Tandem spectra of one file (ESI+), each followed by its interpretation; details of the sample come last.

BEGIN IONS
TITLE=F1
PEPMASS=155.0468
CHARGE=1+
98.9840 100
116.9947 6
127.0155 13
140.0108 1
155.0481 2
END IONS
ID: Ion formula C4H12O4P+; adduct and structure open. Class: Organic phosphoric acids and derivatives. Possibly formed in the source. Confidence 1.00. Retention 7.3 min.
Peaks:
- 155.0481: precursor
- 127.0155: C2H8O4P+ (C2H4 lost)
- 98.9840: H4O4P+ (C4H8 lost)

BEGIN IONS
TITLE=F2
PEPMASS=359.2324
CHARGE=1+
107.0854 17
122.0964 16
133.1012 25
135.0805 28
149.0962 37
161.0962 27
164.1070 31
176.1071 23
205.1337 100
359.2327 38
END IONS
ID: Ion formula C21H31N2O3+; adduct and structure open. Confidence 0.93. Retention 7.4 min.
Peaks:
- 359.2327: precursor
- 205.1337: C12H17N2O+
- 176.1071: C11H14NO+
- 164.1070: C10H14NO+
- 161.0962: C11H13O+
- 149.0962: C10H13O+
- 135.0805: C9H11O+
- 133.1012: C10H13+
- 122.0964: C8H12N+
- 107.0854: C8H11+

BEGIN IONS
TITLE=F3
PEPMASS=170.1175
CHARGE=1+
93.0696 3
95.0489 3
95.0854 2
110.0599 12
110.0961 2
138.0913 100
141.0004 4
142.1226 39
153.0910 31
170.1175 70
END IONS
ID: Ion formula C9H16NO2+; adduct and structure open. Confidence 1.00. Retention 7.4 min.
Peaks:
- 170.1175: precursor
- 153.0910: C9H13O2+ (NH3 lost)
- 142.1226: C8H16NO+ (CO lost)
- 138.0913: C8H12NO+ (CH4O lost)
- 110.0599: C6H8NO+ (C3H8O lost)

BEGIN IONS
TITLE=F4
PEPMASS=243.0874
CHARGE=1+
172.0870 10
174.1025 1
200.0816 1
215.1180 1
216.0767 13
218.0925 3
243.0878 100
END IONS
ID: C12H10N4O2, seen as [M+H]+; assigned to lumichrome, Cc1cc2nc3[nH]c(=O)[nH]c(=O)c3nc2cc1C. Class: Pteridines and derivatives. Confidence 0.94. Retention 7.7 min.
Ranked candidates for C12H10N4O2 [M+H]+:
- 94% lumichrome, Cc1cc2nc3[nH]c(=O)[nH]c(=O)c3nc2cc1C
- 6% something else
Peaks:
- 243.0878: precursor
- 216.0767: C11H10N3O2+ (HCN lost)
- 200.0816: C11H10N3O+ (HNCO lost)
- 172.0870: C10H10N3+ (C2HNO2 lost)

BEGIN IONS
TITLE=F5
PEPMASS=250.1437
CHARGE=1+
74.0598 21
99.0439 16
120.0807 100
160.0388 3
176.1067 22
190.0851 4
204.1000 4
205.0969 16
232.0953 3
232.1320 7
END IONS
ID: Ion formula C14H20NO3+; adduct and structure open. Confidence 1.00. Retention 7.7 min.
Peaks:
- 232.1320: C14H18NO2+ (H2O lost)
- 176.1067: C11H14NO+ (C3H6O2 lost)
- 120.0807: C8H10N+
- 99.0439: C5H7O2+
- 74.0598: C3H8NO+

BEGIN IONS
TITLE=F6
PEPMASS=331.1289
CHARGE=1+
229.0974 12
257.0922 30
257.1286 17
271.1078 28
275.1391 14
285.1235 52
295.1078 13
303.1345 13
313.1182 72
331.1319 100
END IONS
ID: Not annotated. Retention 7.7 min.

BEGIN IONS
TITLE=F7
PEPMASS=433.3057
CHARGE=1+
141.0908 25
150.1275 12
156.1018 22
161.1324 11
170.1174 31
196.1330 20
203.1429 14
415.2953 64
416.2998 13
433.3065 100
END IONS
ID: Ion formula C25H41N2O4+; adduct and structure open. Confidence 0.99. Retention 7.8 min.
Peaks:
- 433.3065: precursor
- 415.2953: C25H39N2O3+ (H2O lost)
- 203.1429: C14H19O+
- 196.1330: C11H18NO2+
- 170.1174: C9H16NO2+
- 161.1324: C12H17+
- 156.1018: C8H14NO2+
- 150.1275: C10H16N+
- 141.0908: C8H13O2+

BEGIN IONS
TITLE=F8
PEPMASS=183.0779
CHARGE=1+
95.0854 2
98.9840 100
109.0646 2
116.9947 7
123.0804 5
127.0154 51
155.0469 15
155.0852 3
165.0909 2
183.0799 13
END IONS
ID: C6H15O4P, seen as [M+H]+; assigned to Triethyl phosphate, CCOP(=O)(OCC)OCC. Class: Organic phosphoric acids and derivatives. Confidence 0.98. Retention 7.8 min.
Ranked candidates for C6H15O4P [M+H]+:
- 98% Triethyl phosphate, CCOP(=O)(OCC)OCC
- 2% something else
Peaks:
- 183.0799: precursor
- 155.0469: C4H12O4P+ (C2H4 lost)
- 127.0154: C2H8O4P+ (C4H8 lost)
- 98.9840: H4O4P+ (C6H12 lost)

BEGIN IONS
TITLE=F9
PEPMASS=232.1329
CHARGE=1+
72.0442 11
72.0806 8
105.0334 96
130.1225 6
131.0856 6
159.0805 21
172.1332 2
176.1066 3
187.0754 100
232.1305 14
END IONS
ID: Ion formula C14H18NO2+; adduct and structure open. Confidence 0.99. Retention 7.9 min.
Peaks:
- 232.1305: precursor
- 187.0754: C12H11O2+ (C2H7N lost)
- 159.0805: C11H11O+ (C3H7NO lost)
- 131.0856: C10H11+
- 105.0334: C7H5O+
- 72.0806: C4H10N+
- 72.0442: C3H6NO+

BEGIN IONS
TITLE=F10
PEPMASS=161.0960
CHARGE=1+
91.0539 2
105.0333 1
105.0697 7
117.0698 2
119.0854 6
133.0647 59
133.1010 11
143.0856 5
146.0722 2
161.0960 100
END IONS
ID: Ion formula C11H13O+; adduct and structure open. Confidence 1.00. Retention 8.0 min.
Peaks:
- 161.0960: precursor
- 143.0856: C11H11+ (H2O lost)
- 133.1010: C10H13+ (CO lost)
- 133.0647: C9H9O+ (C2H4 lost)
- 119.0854: C9H11+ (C2H2O lost)
- 105.0697: C8H9+ (C3H4O lost)
- 91.0539: C7H7+ (C4H6O lost)

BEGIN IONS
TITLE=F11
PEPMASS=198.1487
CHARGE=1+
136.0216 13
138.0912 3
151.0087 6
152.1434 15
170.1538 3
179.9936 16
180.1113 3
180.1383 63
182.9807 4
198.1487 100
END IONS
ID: Ion formula C11H20NO2+; adduct and structure open. Confidence 0.98. Retention 8.1 min.
Peaks:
- 198.1487: precursor
- 180.1383: C11H18NO+ (H2O lost)
- 170.1538: C10H20NO+ (CO lost)
- 152.1434: C10H18N+ (CH2O2 lost)
- 138.0912: C8H12NO+ (C3H8O lost)

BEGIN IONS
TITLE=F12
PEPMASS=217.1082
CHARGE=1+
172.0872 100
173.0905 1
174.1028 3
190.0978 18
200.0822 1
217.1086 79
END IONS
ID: Ion C11H13N4O+, likely [M+H]+ of C11H12N4O; structure open. Confidence 0.95. Retention 8.2 min.
Peaks:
- 217.1086: precursor
- 190.0978: C10H12N3O+ (HCN lost)
- 172.0872: C10H10N3+ (CH3NO lost)

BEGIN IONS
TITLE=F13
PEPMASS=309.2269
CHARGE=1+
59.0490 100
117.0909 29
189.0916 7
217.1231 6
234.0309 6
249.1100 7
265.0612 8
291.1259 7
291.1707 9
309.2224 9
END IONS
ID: Ion C15H33O6+, likely [M+H]+ of C15H32O6; structure open. Class: Organooxygen compounds. Confidence 0.98. Retention 8.2 min.
Ranked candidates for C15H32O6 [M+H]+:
- 30% PPG (5), CC(O)COC(C)COC(C)COC(C)COC(C)CO
- 26% CC(O)COC(C)COCC(C)OCC(C)OCC(C)O
- 4% CC(O)COCC(C)OC(C)COCC(C)OC(C)CO
- 40% something else
Peaks:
- 117.0909: C6H13O2+
- 59.0490: C3H7O+

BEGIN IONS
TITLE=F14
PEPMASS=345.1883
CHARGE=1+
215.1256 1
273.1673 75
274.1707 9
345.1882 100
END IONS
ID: Ion C15H30NaO7+, likely [M+Na]+ of C15H30O7; structure open. Confidence 0.98. Retention 8.5 min.
Ranked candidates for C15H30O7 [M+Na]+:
- 22% CC(O)COC(C)COC(C)COC(C)COCCC(=O)O
- 12% CC(O)COC(C)COC(C)COC(C)COC(C)C(=O)O (in silico)
- 7% CCCCOCCOCCOCCOCCOCCC(=O)O
- 59% something else
Peaks:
- 345.1882: precursor
- 273.1673: C12H26NaO5+ (C3H4O2 lost)

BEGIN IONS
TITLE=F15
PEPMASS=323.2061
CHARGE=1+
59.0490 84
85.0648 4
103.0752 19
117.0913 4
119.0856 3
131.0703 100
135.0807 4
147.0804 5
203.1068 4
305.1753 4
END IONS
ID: Ion C15H31O7+, likely [M+H]+ of C15H30O7; structure open. Class: Organooxygen compounds. Confidence 0.95. Retention 8.5 min.
Ranked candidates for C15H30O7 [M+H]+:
- 16% CC(O)COC(C)COC(C)COC(C)COC(C)C(=O)O (in silico)
- 3% CC(O)COC(C)COC(C)COC(C)COCCC(=O)O
- 81% something else
Peaks:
- 147.0804: C10H11O+
- 131.0703: C6H11O3+
- 117.0913: C6H13O2+
- 103.0752: C5H11O2+
- 85.0648: C5H9O+
- 59.0490: C3H7O+

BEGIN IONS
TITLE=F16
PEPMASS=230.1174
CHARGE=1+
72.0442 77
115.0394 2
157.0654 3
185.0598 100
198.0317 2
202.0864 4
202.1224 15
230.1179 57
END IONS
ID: Ion C14H16NO2+, likely [M+H]+ of C14H15NO2; structure open. Confidence 0.99. Retention 8.8 min.
Ranked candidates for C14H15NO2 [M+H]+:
- 15% Cc1oc(-c2ccccc2)cc1C(=O)N(C)C (in silico)
- 85% something else
Peaks:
- 230.1179: precursor
- 202.1224: C13H16NO+ (CO lost)
- 185.0598: C12H9O2+ (C2H7N lost)
- 72.0442: C3H6NO+

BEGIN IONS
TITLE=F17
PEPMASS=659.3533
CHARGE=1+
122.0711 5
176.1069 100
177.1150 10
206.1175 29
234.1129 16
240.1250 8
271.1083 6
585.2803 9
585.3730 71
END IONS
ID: Unknown. Retention 8.8 min.

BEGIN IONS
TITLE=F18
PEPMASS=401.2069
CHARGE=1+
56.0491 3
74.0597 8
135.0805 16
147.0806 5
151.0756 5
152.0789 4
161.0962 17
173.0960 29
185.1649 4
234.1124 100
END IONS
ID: Ion C22H29N2O5+, likely [M+H]+ of C22H28N2O5; structure open. Confidence 0.86. Retention 8.8 min.
Ranked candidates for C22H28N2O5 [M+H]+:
- 20% CC(Cc1ccc(OCC2CNC(=O)O2)cc1)NCC(O)COc1ccccc1 (in silico)
- 80% something else
Peaks:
- 234.1124: C13H16NO3+
- 173.0960: C12H13O+
- 161.0962: C11H13O+
- 151.0756: C9H11O2+
- 147.0806: C10H11O+
- 135.0805: C9H11O+
- 74.0597: C3H8NO+

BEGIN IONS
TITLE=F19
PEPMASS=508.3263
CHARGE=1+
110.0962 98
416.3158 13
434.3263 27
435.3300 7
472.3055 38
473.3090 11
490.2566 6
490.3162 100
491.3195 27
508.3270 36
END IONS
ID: Ion formula C28H46NO7+; adduct and structure open. Confidence 0.99. Retention 8.8 min.
Peaks:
- 508.3270: precursor
- 490.3162: C28H44NO6+ (H2O lost)
- 472.3055: C28H42NO5+ (2 H2O lost)
- 434.3263: C26H44NO4+ (C2H2O3 lost)
- 416.3158: C26H42NO3+ (C2H4O4 lost)
- 110.0962: C7H12N+

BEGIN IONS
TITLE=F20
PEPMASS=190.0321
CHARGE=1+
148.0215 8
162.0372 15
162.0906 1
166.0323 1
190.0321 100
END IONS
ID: Ion formula C10H8NOS+; adduct and structure open. Confidence 0.99. Retention 8.9 min.
Ranked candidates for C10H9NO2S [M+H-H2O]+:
- 30% 3-(1,3-benzothiazol-2-yl)propanoic acid, O=C(O)CCc1nc2ccccc2s1
- 70% something else
Peaks:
- 190.0321: precursor
- 162.0372: C9H8NS+ (CO lost)
- 148.0215: C8H6NS+ (C2H2O lost)

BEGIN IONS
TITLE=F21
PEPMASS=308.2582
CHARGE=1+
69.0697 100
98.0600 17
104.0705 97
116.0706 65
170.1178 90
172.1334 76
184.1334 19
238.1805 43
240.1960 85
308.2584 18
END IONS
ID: Ion formula C19H34NO2+; adduct and structure open. Confidence 1.00. Retention 8.9 min.
Peaks:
- 308.2584: precursor
- 240.1960: C14H26NO2+ (C5H8 lost)
- 238.1805: C14H24NO2+ (C5H10 lost)
- 184.1334: C10H18NO2+
- 172.1334: C9H18NO2+
- 170.1178: C9H16NO2+
- 116.0706: C5H10NO2+
- 104.0705: C4H10NO2+
- 98.0600: C5H8NO+
- 69.0697: C5H9+

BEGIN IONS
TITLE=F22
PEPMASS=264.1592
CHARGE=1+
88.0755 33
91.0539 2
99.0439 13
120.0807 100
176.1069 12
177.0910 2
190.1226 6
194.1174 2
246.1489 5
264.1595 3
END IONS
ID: Ion formula C15H22NO3+; adduct and structure open. Class: Benzene and substituted derivatives. Confidence 1.00. Retention 8.9 min.
Peaks:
- 264.1595: precursor
- 246.1489: C15H20NO2+ (H2O lost)
- 190.1226: C12H16NO+ (C3H6O2 lost)
- 176.1069: C11H14NO+ (C4H8O2 lost)
- 120.0807: C8H10N+
- 99.0439: C5H7O2+
- 88.0755: C4H10NO+

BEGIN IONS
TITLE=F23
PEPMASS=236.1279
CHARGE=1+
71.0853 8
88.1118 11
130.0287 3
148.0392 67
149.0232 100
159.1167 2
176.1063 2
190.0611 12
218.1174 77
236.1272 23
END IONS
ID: Ion C13H18NO3+, likely [M+H]+ of C13H17NO3; structure open. Class: Benzene and substituted derivatives. Confidence 1.00. Retention 9.1 min.
Ranked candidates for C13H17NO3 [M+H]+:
- 20% 2-(2-methylbutylcarbamoyl)benzoic acid, CCC(C)CNC(=O)c1ccccc1C(=O)O
- 5% 2-(3-methylbutylcarbamoyl)benzoic acid, CC(C)CCNC(=O)c1ccccc1C(=O)O
- 75% something else
Peaks:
- 236.1272: precursor
- 218.1174: C13H16NO2+ (H2O lost)
- 149.0232: C8H5O3+ (C5H13N lost)
- 148.0392: C8H6NO2+ (C5H12O lost)
- 88.1118: C5H14N+
- 71.0853: C5H11+

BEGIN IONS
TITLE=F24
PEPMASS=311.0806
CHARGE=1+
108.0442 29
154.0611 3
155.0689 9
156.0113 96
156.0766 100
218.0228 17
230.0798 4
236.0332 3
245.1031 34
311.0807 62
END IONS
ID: [M+H]+ of Sulfadimethoxine (C12H14N4O4S); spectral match. COc1cc(NS(=O)(=O)c2ccc(N)cc2)nc(OC)n1. Belongs to Benzenoids > Benzene and substituted derivatives. Retention 9.1 min.
Peaks:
- 311.0807: precursor
- 245.1031: C12H13N4O2+ (H2O2S lost)
- 218.0228: C6H8N3O4S+ (*S(=O)(=O)Nc1cc(OC)nc(OC)n1)
- 156.0766: C6H10N3O2+ (*Nc1cc(OC)nc(OC)n1)
- 156.0113: C6H6NO2S+ (*S(=O)(=O)c1ccc(N)cc1)
- 154.0611: C6H8N3O2+ (*Nc1cc(OC)nc(OC)n1)
- 108.0442: C6H6NO+

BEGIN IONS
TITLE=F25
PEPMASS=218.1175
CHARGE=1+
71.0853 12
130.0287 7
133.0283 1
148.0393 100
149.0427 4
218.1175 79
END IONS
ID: Ion formula C13H16NO2+; adduct and structure open. Confidence 1.00. Retention 9.3 min.
Ranked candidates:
- 17% 2-pentylisoindole-1,3-dione, CCCCCN1C(=O)c2ccccc2C1=O as [M+H]+
- 5% 2-(2,2-dimethylpropyl)isoindole-1,3-dione, CC(C)(C)CN1C(=O)c2ccccc2C1=O as [M+H]+
- 5% 2-[(2S)-2-methylbutyl]isoindole-1,3-dione, CCC(C)CN1C(=O)c2ccccc2C1=O as [M+H]+
- 5% 2-(3-methylbutyl)isoindole-1,3-dione, CC(C)CCN1C(=O)c2ccccc2C1=O as [M+H]+
- 3% 2-(3-methylbutylcarbamoyl)benzoic acid, CC(C)CCNC(=O)c1ccccc1C(=O)O as [M+H-H2O]+
- 65% something else
Peaks:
- 218.1175: precursor
- 148.0393: C8H6NO2+ (C5H10 lost)
- 71.0853: C5H11+

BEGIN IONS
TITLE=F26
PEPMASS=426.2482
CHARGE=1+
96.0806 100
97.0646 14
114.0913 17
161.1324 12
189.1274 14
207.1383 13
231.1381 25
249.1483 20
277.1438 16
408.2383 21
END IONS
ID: Ion formula C22H36NO7+; adduct and structure open. Confidence 0.93. Retention 9.7 min.
Peaks:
- 408.2383: C22H34NO6+ (H2O lost)
- 277.1438: C16H21O4+
- 249.1483: C15H21O3+
- 231.1381: C15H19O2+
- 207.1383: C13H19O2+
- 189.1274: C13H17O+
- 161.1324: C12H17+
- 114.0913: C6H12NO+
- 97.0646: C6H9O+
- 96.0806: C6H10N+

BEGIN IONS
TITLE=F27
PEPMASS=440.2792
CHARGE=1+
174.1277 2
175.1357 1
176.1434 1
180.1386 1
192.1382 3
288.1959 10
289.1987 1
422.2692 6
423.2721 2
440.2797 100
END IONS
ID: Ion formula C27H38NO4+; adduct and structure open. Confidence 0.93. Retention 9.7 min.
Peaks:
- 440.2797: precursor
- 422.2692: C27H36NO3+ (H2O lost)
- 288.1959: C18H26NO2+
- 192.1382: C12H18NO+
- 180.1386: C11H18NO+
- 176.1434: C12H18N+
- 175.1357: C12H17N+•
- 174.1277: C12H16N+

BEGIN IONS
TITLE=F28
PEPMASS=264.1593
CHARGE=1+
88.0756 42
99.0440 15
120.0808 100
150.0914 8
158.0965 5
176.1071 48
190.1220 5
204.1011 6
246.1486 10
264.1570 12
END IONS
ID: Ion formula C15H22NO3+; adduct and structure open. Class: Benzene and substituted derivatives. Confidence 1.00. Retention 9.8 min.
Peaks:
- 264.1570: precursor
- 246.1486: C15H20NO2+ (H2O lost)
- 204.1011: C12H14NO2+ (C3H8O lost)
- 190.1220: C12H16NO+ (C3H6O2 lost)
- 176.1071: C11H14NO+ (C4H8O2 lost)
- 158.0965: C11H12N+
- 150.0914: C9H12NO+
- 120.0808: C8H10N+
- 99.0440: C5H7O2+
- 88.0756: C4H10NO+

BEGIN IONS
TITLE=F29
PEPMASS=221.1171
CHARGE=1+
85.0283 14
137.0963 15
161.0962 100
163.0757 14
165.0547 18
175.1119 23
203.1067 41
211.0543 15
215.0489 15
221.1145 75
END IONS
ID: Ion formula C13H17O3+; adduct and structure open. Confidence 1.00. Retention 9.8 min.
Peaks:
- 221.1145: precursor
- 203.1067: C13H15O2+ (H2O lost)
- 175.1119: C12H15O+ (CH2O2 lost)
- 165.0547: C9H9O3+ (C4H8 lost)
- 163.0757: C10H11O2+ (C3H6O lost)
- 161.0962: C11H13O+ (C2H4O2 lost)
- 137.0963: C9H13O+ (C4H4O2 lost)
- 85.0283: C4H5O2+

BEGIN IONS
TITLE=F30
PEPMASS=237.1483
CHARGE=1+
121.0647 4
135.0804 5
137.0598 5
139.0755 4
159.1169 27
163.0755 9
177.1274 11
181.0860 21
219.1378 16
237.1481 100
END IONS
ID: Ion C14H21O3+, likely [M+H]+ of C14H20O3; structure open. Confidence 0.90. Retention 10.0 min.
Peaks:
- 237.1481: precursor
- 219.1378: C14H19O2+ (H2O lost)
- 181.0860: C10H13O3+ (C4H8 lost)
- 177.1274: C12H17O+ (C2H4O2 lost)
- 163.0755: C10H11O2+ (C4H10O lost)
- 159.1169: C12H15+ (C2H6O3 lost)
- 139.0755: C8H11O2+ (C6H10O lost)
- 137.0598: C8H9O2+
- 135.0804: C9H11O+
- 121.0647: C8H9O+

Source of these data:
Source given for the study: environmental samples
Mass spectrometer: Q Exactive
Preparation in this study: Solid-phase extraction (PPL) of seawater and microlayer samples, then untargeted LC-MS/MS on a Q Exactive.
Material: total organic matter
Setting: seaspray mesocosm
Extract: solid-phase extraction (PPL)
Dataset: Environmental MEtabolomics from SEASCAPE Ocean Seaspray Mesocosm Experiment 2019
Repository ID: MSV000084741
